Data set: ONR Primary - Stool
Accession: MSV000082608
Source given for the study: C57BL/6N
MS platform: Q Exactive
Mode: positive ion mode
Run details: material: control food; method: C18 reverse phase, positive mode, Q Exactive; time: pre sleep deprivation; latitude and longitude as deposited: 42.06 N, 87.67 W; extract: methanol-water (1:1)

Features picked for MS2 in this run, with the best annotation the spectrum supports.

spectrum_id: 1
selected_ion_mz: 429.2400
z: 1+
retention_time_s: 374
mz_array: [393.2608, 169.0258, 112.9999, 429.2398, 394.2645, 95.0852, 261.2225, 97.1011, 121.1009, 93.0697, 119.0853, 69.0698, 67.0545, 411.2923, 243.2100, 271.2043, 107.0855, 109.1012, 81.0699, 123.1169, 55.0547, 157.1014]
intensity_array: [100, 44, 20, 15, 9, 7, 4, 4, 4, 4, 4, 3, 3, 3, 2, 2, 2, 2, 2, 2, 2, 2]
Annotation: Unassigned.

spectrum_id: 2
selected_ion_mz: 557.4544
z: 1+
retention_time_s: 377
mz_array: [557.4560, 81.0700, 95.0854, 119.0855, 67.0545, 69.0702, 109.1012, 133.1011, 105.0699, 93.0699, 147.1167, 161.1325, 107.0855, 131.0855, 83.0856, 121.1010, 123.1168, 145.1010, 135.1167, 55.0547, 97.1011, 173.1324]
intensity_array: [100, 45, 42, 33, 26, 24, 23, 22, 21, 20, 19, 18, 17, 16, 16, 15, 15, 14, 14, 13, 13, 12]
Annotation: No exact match. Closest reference: DG 36:6 ([M+H]+ 613.4827), shifted by -56.0262 (-C3H4O). 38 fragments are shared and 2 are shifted. So [M+H]+ of C36H60O4.
Annotated peaks: 557.4560: C36H61O4+ precursor; 173.1324: C13H17+; 161.1325: C12H17+; 147.1167: C11H15+; 145.1010: C11H13+; 135.1167: C10H15+; 133.1011: C10H13+; 131.0855: C10H11+; 123.1168: C9H15+; 121.1010: C9H13+; 119.0855: C9H11+; 109.1012: C8H13+; 107.0855: C8H11+; 105.0699: C8H9+; 97.1011: C7H13+; 95.0854: C7H11+; 93.0699: C7H9+; 83.0856: C6H11+; 81.0700: C6H9+; 69.0702: C5H9+; 67.0545: C5H7+; 55.0547: C4H7+

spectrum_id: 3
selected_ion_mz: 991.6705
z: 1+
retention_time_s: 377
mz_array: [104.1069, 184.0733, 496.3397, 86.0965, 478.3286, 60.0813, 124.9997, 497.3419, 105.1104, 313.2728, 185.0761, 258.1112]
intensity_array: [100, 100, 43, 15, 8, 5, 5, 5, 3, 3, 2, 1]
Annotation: Composition C48H101N2O14P2+; not identified further. Class: Glycerophospholipids.
Annotated peaks: 496.3397: C24H51NO7P+; 478.3286: C24H49NO6P+; 184.0733: C5H15NO4P+; 124.9997: C2H6O4P+; 104.1069: C5H14NO+; 86.0965: C5H12N+; 60.0813: C3H10N+

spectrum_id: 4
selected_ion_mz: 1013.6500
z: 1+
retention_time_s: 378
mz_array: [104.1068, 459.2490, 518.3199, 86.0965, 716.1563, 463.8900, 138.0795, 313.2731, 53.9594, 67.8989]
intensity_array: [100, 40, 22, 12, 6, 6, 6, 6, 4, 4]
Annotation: Composition C48H100N2NaO14P2+; not identified further. Class: Glycerophospholipids.
Annotated peaks: 104.1068: C5H14NO+; 86.0965: C5H12N+

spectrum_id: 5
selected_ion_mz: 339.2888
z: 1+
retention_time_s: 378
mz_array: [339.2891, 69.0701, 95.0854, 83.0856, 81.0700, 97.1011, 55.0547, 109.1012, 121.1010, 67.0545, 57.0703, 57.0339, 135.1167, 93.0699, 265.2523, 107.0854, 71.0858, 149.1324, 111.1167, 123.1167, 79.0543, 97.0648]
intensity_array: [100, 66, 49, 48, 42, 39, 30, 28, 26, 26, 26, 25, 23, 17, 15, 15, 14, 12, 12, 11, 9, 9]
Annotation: Composition C21H39O3+; not identified further. Class: Glycerolipids.
Annotated peaks: 339.2891: C21H39O3+ precursor; 265.2523: C18H33O+ (C3H6O2 lost); 149.1324: C11H17+; 135.1167: C10H15+; 123.1167: C9H15+; 121.1010: C9H13+; 111.1167: C8H15+; 109.1012: C8H13+; 107.0854: C8H11+; 97.1011: C7H13+; 97.0648: C6H9O+; 95.0854: C7H11+; 93.0699: C7H9+; 83.0856: C6H11+; 81.0700: C6H9+; 79.0543: C6H7+; 71.0858: C5H11+; 69.0701: C5H9+; 67.0545: C5H7+; 57.0703: C4H9+; 57.0339: C3H5O+; 55.0547: C4H7+

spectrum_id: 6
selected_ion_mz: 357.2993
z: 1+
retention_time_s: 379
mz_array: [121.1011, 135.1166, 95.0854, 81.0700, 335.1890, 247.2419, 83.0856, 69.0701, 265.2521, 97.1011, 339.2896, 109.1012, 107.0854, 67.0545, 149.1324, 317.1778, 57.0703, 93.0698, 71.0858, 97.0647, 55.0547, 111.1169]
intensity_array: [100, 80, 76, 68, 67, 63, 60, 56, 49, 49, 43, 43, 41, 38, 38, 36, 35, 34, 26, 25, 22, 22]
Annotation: Composition C21H41O4+; not identified further. Class: Glycerolipids.
Annotated peaks: 339.2896: C21H39O3+ (H2O lost); 265.2521: C18H33O+ (C3H8O3 lost); 247.2419: C18H31+; 149.1324: C11H17+; 135.1166: C10H15+; 121.1011: C9H13+; 111.1169: C8H15+; 109.1012: C8H13+; 107.0854: C8H11+; 97.1011: C7H13+; 97.0647: C6H9O+; 95.0854: C7H11+; 93.0698: C7H9+; 83.0856: C6H11+; 81.0700: C6H9+; 71.0858: C5H11+; 69.0701: C5H9+; 67.0545: C5H7+; 57.0703: C4H9+; 55.0547: C4H7+

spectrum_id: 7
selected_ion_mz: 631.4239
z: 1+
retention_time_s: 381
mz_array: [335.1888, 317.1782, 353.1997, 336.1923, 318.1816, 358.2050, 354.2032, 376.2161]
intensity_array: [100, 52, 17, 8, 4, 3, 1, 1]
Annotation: No confident match or formula.

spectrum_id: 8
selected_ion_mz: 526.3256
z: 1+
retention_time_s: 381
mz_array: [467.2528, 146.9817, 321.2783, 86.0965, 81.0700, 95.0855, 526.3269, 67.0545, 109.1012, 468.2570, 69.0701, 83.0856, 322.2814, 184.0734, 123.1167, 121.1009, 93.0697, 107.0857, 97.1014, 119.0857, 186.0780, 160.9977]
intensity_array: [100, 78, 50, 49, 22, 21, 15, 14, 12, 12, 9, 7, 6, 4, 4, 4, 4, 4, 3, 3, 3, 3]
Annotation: Likely formula C26H50NO6P ([M+Na]+, ion C26H50NNaO6P+).
Chance of each structure for C26H50NO6P [M+Na]+: 0.13 CCCCCC=CCC=CCCCCCCCC(=O)OCCCOP(=O)([O-])OCC[N+](C)(C)C (in silico); 0.11 CCCCCC=CCC=CCCCCCCCC1OCC(COP(=O)([O-])OCC[N+](C)(C)C)O1; 0.76 other
Annotated peaks: 526.3269: C26H50NNaO6P+ precursor; 467.2528: C23H41NaO6P+ (C3H9N lost); 321.2783: C21H37O2+; 146.9817: C2H5NaO4P+; 123.1167: C9H15+; 121.1009: C9H13+; 109.1012: C8H13+; 95.0855: C7H11+; 93.0697: C7H9+; 86.0965: C5H12N+; 83.0856: C6H11+; 81.0700: C6H9+; 69.0701: C5H9+; 67.0545: C5H7+

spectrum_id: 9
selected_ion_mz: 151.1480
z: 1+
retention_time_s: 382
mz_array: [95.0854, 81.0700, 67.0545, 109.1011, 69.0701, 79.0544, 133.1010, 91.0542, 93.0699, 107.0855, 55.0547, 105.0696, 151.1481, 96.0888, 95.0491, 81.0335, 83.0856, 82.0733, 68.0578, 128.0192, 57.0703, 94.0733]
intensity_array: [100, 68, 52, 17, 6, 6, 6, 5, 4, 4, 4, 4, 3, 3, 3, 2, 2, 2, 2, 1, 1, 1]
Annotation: Composition C11H19+; not identified further.
Annotated peaks: 151.1481: C11H19+ precursor; 109.1011: C8H13+ (C3H6 lost); 107.0855: C8H11+ (C3H8 lost); 95.0854: C7H11+ (C4H8 lost); 93.0699: C7H9+ (C4H10 lost); 81.0700: C6H9+ (C5H10 lost); 79.0544: C6H7+ (C5H12 lost); 69.0701: C5H9+ (C6H10 lost); 67.0545: C5H7+ (C6H12 lost); 55.0547: C4H7+ (C7H12 lost)

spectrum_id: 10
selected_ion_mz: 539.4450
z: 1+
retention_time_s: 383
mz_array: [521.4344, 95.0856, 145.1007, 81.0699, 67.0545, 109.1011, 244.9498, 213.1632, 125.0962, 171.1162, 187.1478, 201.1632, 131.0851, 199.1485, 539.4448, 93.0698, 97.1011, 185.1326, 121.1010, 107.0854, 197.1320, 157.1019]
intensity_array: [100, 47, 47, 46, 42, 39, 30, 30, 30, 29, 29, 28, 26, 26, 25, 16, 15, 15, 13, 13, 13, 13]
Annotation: Ion formula probably C36H59O3+.
Annotated peaks: 539.4448: C36H59O3+ precursor; 521.4344: C36H57O2+ (H2O lost); 213.1632: C16H21+; 201.1632: C15H21+; 199.1485: C15H19+; 197.1320: C15H17+; 187.1478: C14H19+; 185.1326: C14H17+; 171.1162: C13H15+; 157.1019: C12H13+; 145.1007: C11H13+; 131.0851: C10H11+; 125.0962: C8H13O+; 121.1010: C9H13+; 109.1011: C8H13+; 107.0854: C8H11+; 97.1011: C7H13+; 95.0856: C7H11+; 93.0698: C7H9+; 81.0699: C6H9+; 67.0545: C5H7+

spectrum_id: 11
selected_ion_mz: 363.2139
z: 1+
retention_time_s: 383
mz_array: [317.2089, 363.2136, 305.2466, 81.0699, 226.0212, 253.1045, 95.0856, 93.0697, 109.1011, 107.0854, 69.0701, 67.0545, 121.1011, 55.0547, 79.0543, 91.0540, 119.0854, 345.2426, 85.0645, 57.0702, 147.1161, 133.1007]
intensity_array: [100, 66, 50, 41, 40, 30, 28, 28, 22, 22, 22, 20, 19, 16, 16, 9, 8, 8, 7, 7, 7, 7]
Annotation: Composition C19H32NaO5+; not identified further. Another ion of the same compound would help confirm this.
Annotated peaks: 363.2136: C19H32NaO5+ precursor; 317.2089: C18H30NaO3+ (CH2O2 lost); 253.1045: C11H18NaO5+; 147.1161: C11H15+; 133.1007: C10H13+; 121.1011: C9H13+; 119.0854: C9H11+; 109.1011: C8H13+; 107.0854: C8H11+; 95.0856: C7H11+; 93.0697: C7H9+; 91.0540: C7H7+; 85.0645: C5H9O+; 81.0699: C6H9+; 79.0543: C6H7+; 69.0701: C5H9+; 67.0545: C5H7+; 57.0702: C4H9+; 55.0547: C4H7+

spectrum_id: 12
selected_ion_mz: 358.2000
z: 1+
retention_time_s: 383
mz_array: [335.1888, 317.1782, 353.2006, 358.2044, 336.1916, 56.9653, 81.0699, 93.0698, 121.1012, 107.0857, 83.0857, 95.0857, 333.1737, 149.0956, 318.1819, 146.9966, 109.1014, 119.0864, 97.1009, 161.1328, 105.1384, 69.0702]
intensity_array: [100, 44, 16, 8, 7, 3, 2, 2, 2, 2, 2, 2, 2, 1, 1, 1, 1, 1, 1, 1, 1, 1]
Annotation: Unknown.

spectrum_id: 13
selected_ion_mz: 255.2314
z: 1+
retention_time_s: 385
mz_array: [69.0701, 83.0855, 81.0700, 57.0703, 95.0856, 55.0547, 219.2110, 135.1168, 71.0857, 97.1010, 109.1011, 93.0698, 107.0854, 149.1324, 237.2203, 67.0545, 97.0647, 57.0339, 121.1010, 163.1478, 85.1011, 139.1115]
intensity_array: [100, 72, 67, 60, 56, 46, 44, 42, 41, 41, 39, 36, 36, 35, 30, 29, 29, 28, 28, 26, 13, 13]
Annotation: Composition C16H31O2+; not identified further. Class: Fatty Acyls.
Annotated peaks: 237.2203: C16H29O+ (H2O lost); 219.2110: C16H27+ (2 H2O lost); 139.1115: C9H15O+; 135.1168: C10H15+; 121.1010: C9H13+; 109.1011: C8H13+; 107.0854: C8H11+; 97.1010: C7H13+; 97.0647: C6H9O+; 95.0856: C7H11+; 93.0698: C7H9+; 85.1011: C6H13+; 83.0855: C6H11+; 81.0700: C6H9+; 71.0857: C5H11+; 69.0701: C5H9+; 67.0545: C5H7+; 57.0703: C4H9+; 57.0339: C3H5O+; 55.0547: C4H7+

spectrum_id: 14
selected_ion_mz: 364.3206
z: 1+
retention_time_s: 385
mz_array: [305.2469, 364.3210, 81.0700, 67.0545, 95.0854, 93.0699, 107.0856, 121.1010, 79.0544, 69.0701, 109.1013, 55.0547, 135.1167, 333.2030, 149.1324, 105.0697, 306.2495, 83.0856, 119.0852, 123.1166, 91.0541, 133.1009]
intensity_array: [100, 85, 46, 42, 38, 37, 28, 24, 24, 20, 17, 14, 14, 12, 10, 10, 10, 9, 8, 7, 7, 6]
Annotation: Likely formula C23H42NO2 ([M]+, ion C23H42NO2+). Class: Organonitrogen compounds.
Annotated peaks: 364.3210: C23H42NO2+ precursor; 305.2469: C20H33O2+ (C3H9N lost); 149.1324: C11H17+; 135.1167: C10H15+; 133.1009: C10H13+; 123.1166: C9H15+; 121.1010: C9H13+; 119.0852: C9H11+; 109.1013: C8H13+; 107.0856: C8H11+; 105.0697: C8H9+; 95.0854: C7H11+; 93.0699: C7H9+; 91.0541: C7H7+; 83.0856: C6H11+; 81.0700: C6H9+; 79.0544: C6H7+; 69.0701: C5H9+; 67.0545: C5H7+; 55.0547: C4H7+

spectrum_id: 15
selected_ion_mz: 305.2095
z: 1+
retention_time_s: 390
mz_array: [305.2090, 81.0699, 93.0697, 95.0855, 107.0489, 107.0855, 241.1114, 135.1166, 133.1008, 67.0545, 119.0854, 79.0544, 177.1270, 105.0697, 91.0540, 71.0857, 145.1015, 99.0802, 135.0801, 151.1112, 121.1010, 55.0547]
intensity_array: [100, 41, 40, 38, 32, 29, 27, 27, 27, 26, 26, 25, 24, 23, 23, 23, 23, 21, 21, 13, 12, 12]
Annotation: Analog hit: FA 18:4 | [M+H]+ | delta +27.9949 | +CO. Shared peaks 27, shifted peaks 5. That gives C19H28O3 ([M+H]+). The link is tentative.
Annotated peaks: 305.2090: C19H29O3+ precursor; 177.1270: C12H17O+; 151.1112: C10H15O+; 145.1015: C11H13+; 135.1166: C10H15+; 135.0801: C9H11O+; 133.1008: C10H13+; 121.1010: C9H13+; 119.0854: C9H11+; 107.0855: C8H11+; 107.0489: C7H7O+; 105.0697: C8H9+; 99.0802: C6H11O+; 95.0855: C7H11+; 93.0697: C7H9+; 91.0540: C7H7+; 81.0699: C6H9+; 79.0544: C6H7+; 71.0857: C5H11+; 67.0545: C5H7+; 55.0547: C4H7+

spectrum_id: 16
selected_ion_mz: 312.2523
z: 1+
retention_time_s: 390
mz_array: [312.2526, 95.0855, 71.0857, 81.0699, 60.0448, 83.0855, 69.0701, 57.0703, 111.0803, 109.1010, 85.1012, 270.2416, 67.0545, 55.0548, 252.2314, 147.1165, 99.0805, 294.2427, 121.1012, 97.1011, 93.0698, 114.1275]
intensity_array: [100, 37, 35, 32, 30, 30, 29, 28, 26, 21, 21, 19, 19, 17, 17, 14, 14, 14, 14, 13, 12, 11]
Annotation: Composition C18H34NO3+; not identified further.
Annotated peaks: 312.2526: C18H34NO3+ precursor; 294.2427: C18H32NO2+ (H2O lost); 270.2416: C16H32NO2+ (C2H2O lost); 252.2314: C16H30NO+ (C2H4O2 lost); 147.1165: C11H15+; 121.1012: C9H13+; 114.1275: C7H16N+; 111.0803: C7H11O+; 109.1010: C8H13+; 99.0805: C6H11O+; 97.1011: C7H13+; 95.0855: C7H11+; 93.0698: C7H9+; 85.1012: C6H13+; 83.0855: C6H11+; 81.0699: C6H9+; 71.0857: C5H11+; 69.0701: C5H9+; 67.0545: C5H7+; 60.0448: C2H6NO+; 57.0703: C4H9+; 55.0548: C4H7+

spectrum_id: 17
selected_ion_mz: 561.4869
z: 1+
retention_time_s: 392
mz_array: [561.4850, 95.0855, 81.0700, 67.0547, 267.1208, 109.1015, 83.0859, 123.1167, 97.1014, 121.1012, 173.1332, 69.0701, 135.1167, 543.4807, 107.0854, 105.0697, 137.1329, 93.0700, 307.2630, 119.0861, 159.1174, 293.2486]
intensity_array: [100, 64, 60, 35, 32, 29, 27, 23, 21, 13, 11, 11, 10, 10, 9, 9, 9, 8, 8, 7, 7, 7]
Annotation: Composition C36H65O4+; not identified further.
Annotated peaks: 561.4850: C36H65O4+ precursor; 307.2630: C20H35O2+; 173.1332: C13H17+; 159.1174: C12H15+; 137.1329: C10H17+; 135.1167: C10H15+; 123.1167: C9H15+; 121.1012: C9H13+; 119.0861: C9H11+; 109.1015: C8H13+; 107.0854: C8H11+; 105.0697: C8H9+; 97.1014: C7H13+; 95.0855: C7H11+; 93.0700: C7H9+; 83.0859: C6H11+; 81.0700: C6H9+; 69.0701: C5H9+; 67.0547: C5H7+

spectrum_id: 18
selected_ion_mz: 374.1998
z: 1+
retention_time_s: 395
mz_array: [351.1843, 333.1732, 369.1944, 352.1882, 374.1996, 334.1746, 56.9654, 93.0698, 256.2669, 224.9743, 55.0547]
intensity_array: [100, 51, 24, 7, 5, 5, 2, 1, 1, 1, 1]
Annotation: No annotation.

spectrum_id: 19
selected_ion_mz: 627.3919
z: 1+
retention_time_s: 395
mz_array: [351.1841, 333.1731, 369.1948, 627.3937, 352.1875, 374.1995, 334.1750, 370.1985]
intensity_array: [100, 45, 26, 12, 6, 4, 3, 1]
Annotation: Not annotated.

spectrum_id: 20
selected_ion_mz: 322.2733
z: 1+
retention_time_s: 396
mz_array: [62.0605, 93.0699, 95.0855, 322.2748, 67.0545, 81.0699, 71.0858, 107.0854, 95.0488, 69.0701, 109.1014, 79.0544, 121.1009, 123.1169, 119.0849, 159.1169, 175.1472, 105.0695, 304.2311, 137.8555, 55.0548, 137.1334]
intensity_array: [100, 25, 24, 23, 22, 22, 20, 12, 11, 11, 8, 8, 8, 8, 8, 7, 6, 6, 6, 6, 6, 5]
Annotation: NAE 18:3, C20H35NO2, [M+H]+; N-acylethanolamine by its class-specific fragments. Double-bond position and branching are not determined.
Annotated peaks: 322.2748: C20H36NO2+ precursor; 175.1472: C13H19+; 159.1169: C12H15+; 123.1169: C9H15+; 121.1009: C9H13+; 119.0849: C9H11+; 109.1014: C8H13+; 107.0854: C8H11+; 105.0695: C8H9+; 95.0855: C7H11+; 95.0488: C6H7O+; 93.0699: C7H9+; 81.0699: C6H9+; 79.0544: C6H7+; 71.0858: C5H11+; 69.0701: C5H9+; 67.0545: C5H7+; 62.0605: C2H8NO+; 55.0548: C4H7+

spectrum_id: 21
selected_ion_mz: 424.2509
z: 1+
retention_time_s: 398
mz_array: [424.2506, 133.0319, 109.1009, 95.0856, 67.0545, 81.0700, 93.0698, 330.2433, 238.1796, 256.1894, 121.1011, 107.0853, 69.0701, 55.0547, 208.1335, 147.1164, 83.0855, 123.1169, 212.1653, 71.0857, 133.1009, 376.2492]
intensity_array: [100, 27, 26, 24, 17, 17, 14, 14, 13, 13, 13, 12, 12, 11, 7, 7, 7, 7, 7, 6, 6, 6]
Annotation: Best formula C23H37NO4S as [M+H]+; not identified further.
Annotated peaks: 424.2506: C23H38NO4S+ precursor; 376.2492: C22H34NO4+ (CH4S lost); 330.2433: C21H32NO2+ (C2H6O2S lost); 238.1796: C14H24NO2+; 212.1653: C12H22NO2+; 208.1335: C12H18NO2+; 147.1164: C11H15+; 133.1009: C10H13+; 133.0319: C5H9O2S+; 123.1169: C9H15+; 121.1011: C9H13+; 109.1009: C8H13+; 107.0853: C8H11+; 95.0856: C7H11+; 93.0698: C7H9+; 83.0855: C6H11+; 81.0700: C6H9+; 71.0857: C5H11+; 69.0701: C5H9+; 67.0545: C5H7+; 55.0547: C4H7+

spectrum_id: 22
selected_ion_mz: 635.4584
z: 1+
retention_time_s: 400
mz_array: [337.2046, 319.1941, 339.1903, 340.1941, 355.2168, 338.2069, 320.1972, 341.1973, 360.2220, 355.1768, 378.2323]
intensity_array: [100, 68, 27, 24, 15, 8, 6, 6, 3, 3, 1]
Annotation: No annotation.

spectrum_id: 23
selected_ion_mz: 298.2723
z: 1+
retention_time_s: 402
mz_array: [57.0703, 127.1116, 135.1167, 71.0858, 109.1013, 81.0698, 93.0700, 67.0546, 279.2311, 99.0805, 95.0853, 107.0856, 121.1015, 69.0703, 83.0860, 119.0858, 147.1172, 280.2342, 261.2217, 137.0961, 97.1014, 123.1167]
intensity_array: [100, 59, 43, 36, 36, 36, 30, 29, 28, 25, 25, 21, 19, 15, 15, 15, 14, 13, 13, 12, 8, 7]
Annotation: Composition C18H36NO2+; not identified further.
Annotated peaks: 147.1172: C11H15+; 137.0961: C9H13O+; 135.1167: C10H15+; 127.1116: C8H15O+; 123.1167: C9H15+; 121.1015: C9H13+; 119.0858: C9H11+; 109.1013: C8H13+; 107.0856: C8H11+; 99.0805: C6H11O+; 97.1014: C7H13+; 95.0853: C7H11+; 93.0700: C7H9+; 83.0860: C6H11+; 81.0698: C6H9+; 71.0858: C5H11+; 69.0703: C5H9+; 67.0546: C5H7+; 57.0703: C4H9+

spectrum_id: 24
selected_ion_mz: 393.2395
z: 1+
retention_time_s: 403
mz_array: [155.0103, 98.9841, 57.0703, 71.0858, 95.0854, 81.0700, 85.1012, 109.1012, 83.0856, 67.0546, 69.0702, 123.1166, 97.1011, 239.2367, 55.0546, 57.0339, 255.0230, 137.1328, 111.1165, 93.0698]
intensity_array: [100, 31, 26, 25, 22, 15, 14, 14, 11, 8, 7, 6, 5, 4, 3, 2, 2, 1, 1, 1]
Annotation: Composition C19H38O6P+; not identified further. Class: Glycerophospholipids.
Chance of each structure for C19H37O6P [M+H]+: 0.30 CPA(16:0/0:0), CCCCCCCCCCCCCCCC(=O)OCC1COP(=O)(O)O1; 0.70 other
Annotated peaks: 239.2367: C16H31O+; 155.0103: C3H8O5P+; 123.1166: C9H15+; 109.1012: C8H13+; 98.9841: H4O4P+; 97.1011: C7H13+; 95.0854: C7H11+; 85.1012: C6H13+; 83.0856: C6H11+; 81.0700: C6H9+; 71.0858: C5H11+; 69.0702: C5H9+; 67.0546: C5H7+; 57.0703: C4H9+

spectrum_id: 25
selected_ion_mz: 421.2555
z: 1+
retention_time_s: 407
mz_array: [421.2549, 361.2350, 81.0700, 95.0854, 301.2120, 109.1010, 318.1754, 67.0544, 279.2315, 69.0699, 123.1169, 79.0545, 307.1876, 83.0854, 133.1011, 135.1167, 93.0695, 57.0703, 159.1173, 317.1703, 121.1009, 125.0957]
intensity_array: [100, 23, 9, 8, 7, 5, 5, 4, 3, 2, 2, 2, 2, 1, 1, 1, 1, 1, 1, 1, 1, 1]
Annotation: Likely formula C22H38O6 ([M+Na]+, ion C22H38NaO6+).
Annotated peaks: 421.2549: C22H38NaO6+ precursor; 361.2350: C20H34NaO4+ (C2H4O2 lost); 307.1876: C16H28NaO4+; 279.2315: C18H31O2+; 159.1173: C12H15+; 135.1167: C10H15+; 133.1011: C10H13+; 125.0957: C8H13O+; 123.1169: C9H15+; 121.1009: C9H13+; 109.1010: C8H13+; 95.0854: C7H11+; 93.0695: C7H9+; 83.0854: C6H11+; 81.0700: C6H9+; 79.0545: C6H7+; 69.0699: C5H9+; 67.0544: C5H7+; 57.0703: C4H9+
